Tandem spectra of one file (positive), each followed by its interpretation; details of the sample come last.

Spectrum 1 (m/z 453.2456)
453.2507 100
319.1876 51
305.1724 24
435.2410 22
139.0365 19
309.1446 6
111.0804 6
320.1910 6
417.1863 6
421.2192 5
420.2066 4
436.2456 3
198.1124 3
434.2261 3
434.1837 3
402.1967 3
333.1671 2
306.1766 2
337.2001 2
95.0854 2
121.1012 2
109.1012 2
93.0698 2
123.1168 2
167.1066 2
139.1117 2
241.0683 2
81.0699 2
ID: Unknown. It comes off at 245 s.

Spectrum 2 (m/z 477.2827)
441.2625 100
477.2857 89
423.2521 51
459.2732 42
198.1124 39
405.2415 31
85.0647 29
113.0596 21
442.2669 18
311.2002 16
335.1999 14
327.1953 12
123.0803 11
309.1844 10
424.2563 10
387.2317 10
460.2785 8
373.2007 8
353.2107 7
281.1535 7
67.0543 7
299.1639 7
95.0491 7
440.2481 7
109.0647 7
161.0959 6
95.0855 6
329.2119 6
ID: Ion formula C27H41O7+; adduct and structure open. It comes off at 245 s.
Fragment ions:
  67.0543 C5H7+
  85.0647 C5H9O+
  95.0491 C6H7O+
  95.0855 C7H11+
  109.0647 C7H9O+
  113.0596 C6H9O2+
  123.0803 C8H11O+
  161.0959 C11H13O+
  299.1639 C19H23O3+ loss of C8H18O4
  311.2002 C21H27O2+ loss of C6H14O5
  327.1953 C21H27O3+ loss of C6H14O4
  329.2119 C21H29O3+ loss of C6H12O4
  373.2007 C22H29O5+ loss of C5H12O2
  387.2317 C27H31O2+ loss of H10O5
  405.2415 C27H33O3+ loss of H8O4
  423.2521 C27H35O4+ loss of 3 H2O
  441.2625 C27H37O5+ loss of 2 H2O
  459.2732 C27H39O6+ loss of H2O
  477.2857 C27H41O7+ (precursor)

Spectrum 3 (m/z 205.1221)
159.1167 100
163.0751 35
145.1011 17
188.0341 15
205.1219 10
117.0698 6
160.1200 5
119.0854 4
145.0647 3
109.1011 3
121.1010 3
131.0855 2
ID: Ion formula C13H17O2+; adduct and structure open. It comes off at 246 s.
Fragment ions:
  117.0698 C9H9+ loss of C4H8O2
  145.1011 C11H13+ loss of C2H4O2
  159.1167 C12H15+ loss of CH2O2
  163.0751 C10H11O2+ loss of C3H6
  205.1219 C13H17O2+ (precursor)

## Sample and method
Organism or sample type: Alternaria
Mass spectrometer: Q Exactive
Time: 3 weeks
Method: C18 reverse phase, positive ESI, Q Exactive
Extract: ethyl acetate
Material: fungal culture extract
Dataset: Chemical and Genetic Fungal Diversity
Repository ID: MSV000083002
